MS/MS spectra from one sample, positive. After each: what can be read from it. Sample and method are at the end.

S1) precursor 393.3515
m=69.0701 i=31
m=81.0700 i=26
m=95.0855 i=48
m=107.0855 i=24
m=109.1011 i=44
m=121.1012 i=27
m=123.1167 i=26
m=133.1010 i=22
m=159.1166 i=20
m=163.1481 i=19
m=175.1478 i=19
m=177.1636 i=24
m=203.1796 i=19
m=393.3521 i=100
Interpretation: Best ion formula, uncertain: C29H45+. Estimated probability 0.69. RT 8.2 min.
Peaks: 69.0701: C5H9+; 81.0700: C6H9+; 95.0855: C7H11+; 107.0855: C8H11+; 109.1011: C8H13+; 123.1167: C9H15+; 133.1010: C10H13+; 159.1166: C12H15+; 163.1481: C12H19+; 175.1478: C13H19+; 177.1636: C13H21+; 203.1796: C15H23+; 393.3521: precursor

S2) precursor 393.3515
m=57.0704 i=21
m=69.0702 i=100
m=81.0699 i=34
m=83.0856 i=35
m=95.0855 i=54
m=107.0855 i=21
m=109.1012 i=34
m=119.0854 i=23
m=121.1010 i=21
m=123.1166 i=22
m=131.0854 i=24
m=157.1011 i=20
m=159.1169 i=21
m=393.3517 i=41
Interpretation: Best ion formula, uncertain: C29H45+. Estimated probability 0.87. RT 7.7 min.
Peaks: 57.0704: C4H9+; 69.0702: C5H9+; 81.0699: C6H9+; 83.0856: C6H11+; 95.0855: C7H11+; 107.0855: C8H11+; 109.1012: C8H13+; 119.0854: C9H11+; 123.1166: C9H15+; 131.0854: C10H11+; 157.1011: C12H13+; 159.1169: C12H15+; 393.3517: precursor

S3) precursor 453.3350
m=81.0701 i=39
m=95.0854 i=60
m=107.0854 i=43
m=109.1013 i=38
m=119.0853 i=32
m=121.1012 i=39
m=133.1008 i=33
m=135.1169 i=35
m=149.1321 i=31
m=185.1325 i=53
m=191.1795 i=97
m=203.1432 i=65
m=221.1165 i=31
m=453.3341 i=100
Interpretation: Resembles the [M+H-H2O]+ spectrum of Trametenolic acid (CC(C)=CCCC(C(=O)O)C1CCC2(C)C3=C(CCC12C)C1(C)CCC(O)C(C)(C)C1CC3, m/z 439.3571); the precursor differs by +O -H2. That gives C30H45O3+. The scaffold is a hypothesis. RT 8.3 min.
Peaks: 81.0701: C6H9+; 95.0854: C7H11+; 107.0854: C8H11+; 109.1013: C8H13+; 119.0853: C9H11+; 133.1008: C10H13+; 135.1169: C10H15+; 149.1321: C11H17+; 185.1325: C14H17+; 191.1795: C14H23+; 203.1432: C14H19O+; 453.3341: precursor

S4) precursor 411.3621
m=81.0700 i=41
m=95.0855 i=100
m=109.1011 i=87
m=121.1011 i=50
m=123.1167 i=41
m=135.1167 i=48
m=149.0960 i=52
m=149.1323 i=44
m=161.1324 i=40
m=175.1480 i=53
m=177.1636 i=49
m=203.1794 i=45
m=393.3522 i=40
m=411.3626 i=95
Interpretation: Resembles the [M+H-H2O]+ spectrum of Beta-Boswellic acid (CC1CCC2(C)CCC3(C)C(=CCC4C5(C)CCC(O)C(C)(C(=O)O)C5CCC43C)C2C1C, m/z 439.3571); the precursor differs by -CO. That gives C29H47O+. Treat the relationship as a lead only. RT 8.2 min.
Peaks: 81.0700: C6H9+; 95.0855: C7H11+; 109.1011: C8H13+; 123.1167: C9H15+; 135.1167: C10H15+; 149.1323: C11H17+; 161.1324: C12H17+; 175.1480: C13H19+; 177.1636: C13H21+; 203.1794: C15H23+; 411.3626: precursor

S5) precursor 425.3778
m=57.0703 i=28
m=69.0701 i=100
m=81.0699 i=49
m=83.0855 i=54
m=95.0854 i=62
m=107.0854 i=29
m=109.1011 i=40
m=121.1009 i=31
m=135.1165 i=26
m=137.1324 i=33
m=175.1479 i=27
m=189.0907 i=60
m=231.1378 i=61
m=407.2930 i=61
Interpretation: The ion is C30H49O+. Estimated probability 1.00. RT 7.9 min.
Peaks: 57.0703: C4H9+; 69.0701: C5H9+; 81.0699: C6H9+; 83.0855: C6H11+; 95.0854: C7H11+; 107.0854: C8H11+; 109.1011: C8H13+; 135.1165: C10H15+; 137.1324: C10H17+; 175.1479: C13H19+

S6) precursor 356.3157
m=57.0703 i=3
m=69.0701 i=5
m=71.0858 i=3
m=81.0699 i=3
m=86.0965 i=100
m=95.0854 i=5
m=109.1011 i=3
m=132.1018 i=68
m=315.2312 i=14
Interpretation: Level 2: C21H41NO3 | [M+H]+ | CCCCCCCCCCCCCCC(=O)NC(CC(C)C)C(=O)O Chain, branch and double-bond positions are not determined. RT 7.8 min.
Peaks: 57.0703: C4H9+; 69.0701: C5H9+; 71.0858: C5H11+; 81.0699: C6H9+; 86.0965: C5H12N+; 95.0854: C7H11+; 109.1011: C8H13+; 132.1018: C6H14NO2+

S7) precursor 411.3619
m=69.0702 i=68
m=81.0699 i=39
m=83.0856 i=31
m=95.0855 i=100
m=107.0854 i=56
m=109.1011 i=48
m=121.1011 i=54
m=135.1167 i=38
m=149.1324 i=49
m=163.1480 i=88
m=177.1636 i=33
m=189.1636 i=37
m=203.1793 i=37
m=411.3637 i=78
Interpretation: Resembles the [M+H-H2O]+ spectrum of Katonic acid methyl ester (COC(=O)C1(C)CCC2(C)CCC3(C)C(=CCC4C5(C)CCC(O)C(C)(C)C5CCC43C)C2C1, m/z 453.3727); the precursor differs by -C2H2O. That gives C29H47O+. Treat the relationship as a lead only. RT 7.7 min.
Peaks: 69.0702: C5H9+; 81.0699: C6H9+; 83.0856: C6H11+; 95.0855: C7H11+; 107.0854: C8H11+; 109.1011: C8H13+; 135.1167: C10H15+; 149.1324: C11H17+; 163.1480: C12H19+; 177.1636: C13H21+; 189.1636: C14H21+; 203.1793: C15H23+; 411.3637: precursor

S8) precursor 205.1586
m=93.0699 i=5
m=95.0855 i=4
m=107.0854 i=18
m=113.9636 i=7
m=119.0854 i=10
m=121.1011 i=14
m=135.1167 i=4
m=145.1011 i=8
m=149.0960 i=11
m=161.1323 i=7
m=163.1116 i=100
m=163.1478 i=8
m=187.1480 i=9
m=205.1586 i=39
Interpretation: The ion is C14H21O+. Estimated probability 1.00. RT 8.0 min.
Peaks: 93.0699: C7H9+; 95.0855: C7H11+; 107.0854: C8H11+ loss of C6H10O; 119.0854: C9H11+ loss of C5H10O; 135.1167: C10H15+ loss of C4H6O; 145.1011: C11H13+ loss of C3H8O; 149.0960: C10H13O+ loss of C4H8; 161.1323: C12H17+ loss of C2H4O; 163.1116: C11H15O+ loss of C3H6; 163.1478: C12H19+ loss of C2H2O; 187.1480: C14H19+ loss of H2O; 205.1586: precursor

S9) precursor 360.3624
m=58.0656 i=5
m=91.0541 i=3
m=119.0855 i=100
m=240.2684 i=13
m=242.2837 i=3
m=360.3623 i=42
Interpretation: The ion is C25H46N+. Estimated probability 1.00. RT 7.7 min.
Peaks: 58.0656: C3H8N+; 119.0855: C9H11+; 240.2684: C16H34N+; 360.3623: precursor

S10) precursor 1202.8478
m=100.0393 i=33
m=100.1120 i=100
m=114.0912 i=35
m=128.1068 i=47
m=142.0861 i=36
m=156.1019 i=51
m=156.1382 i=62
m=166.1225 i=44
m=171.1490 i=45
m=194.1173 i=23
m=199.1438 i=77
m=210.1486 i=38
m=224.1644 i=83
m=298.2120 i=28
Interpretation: The ion is C62H112N11O12+. Estimated probability 1.00. RT 7.8 min.
Peaks: 100.0393: C4H6NO2+; 100.1120: C6H14N+; 114.0912: C6H12NO+; 128.1068: C7H14NO+; 142.0861: C7H12NO2+; 156.1019: C8H14NO2+; 156.1382: C9H18NO+; 166.1225: C10H16NO+; 171.1490: C9H19N2O+; 194.1173: C11H16NO2+; 199.1438: C10H19N2O2+; 210.1486: C12H20NO2+; 224.1644: C13H22NO2+; 298.2120: C15H28N3O3+

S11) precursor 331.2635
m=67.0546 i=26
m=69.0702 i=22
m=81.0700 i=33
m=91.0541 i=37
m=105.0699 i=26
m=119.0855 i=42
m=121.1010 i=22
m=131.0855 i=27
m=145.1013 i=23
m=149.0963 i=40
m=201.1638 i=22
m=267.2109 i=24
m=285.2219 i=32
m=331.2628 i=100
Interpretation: C22H34O2, [M+H]+: FA 20:5 ethyl ester or an isomer (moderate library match). RT 7.8 min.
Peaks: 67.0546: C5H7+; 69.0702: C5H9+; 81.0700: C6H9+; 91.0541: C7H7+; 105.0699: C8H9+; 119.0855: C9H11+; 131.0855: C10H11+; 145.1013: C11H13+; 149.0963: C10H13O+; 201.1638: C15H21+; 267.2109: C20H27+ loss of C2H8O2; 285.2219: C20H29O+ loss of C2H6O; 331.2628: precursor

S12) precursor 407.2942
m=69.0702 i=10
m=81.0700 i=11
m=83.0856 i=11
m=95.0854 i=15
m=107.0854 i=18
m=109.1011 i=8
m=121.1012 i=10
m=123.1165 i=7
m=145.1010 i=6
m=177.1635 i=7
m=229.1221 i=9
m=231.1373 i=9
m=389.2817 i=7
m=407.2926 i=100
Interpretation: Best ion formula, uncertain: C28H39O2+. Estimated probability 0.69. RT 7.8 min.
Peaks: 69.0702: C5H9+; 81.0700: C6H9+; 83.0856: C6H11+; 95.0854: C7H11+; 107.0854: C8H11+; 109.1011: C8H13+; 123.1165: C9H15+; 145.1010: C11H13+; 177.1635: C13H21+; 229.1221: C15H17O2+; 231.1373: C15H19O2+; 407.2926: precursor

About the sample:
Source given for the study: environmental samples
Acquired on: Q Exactive
Method: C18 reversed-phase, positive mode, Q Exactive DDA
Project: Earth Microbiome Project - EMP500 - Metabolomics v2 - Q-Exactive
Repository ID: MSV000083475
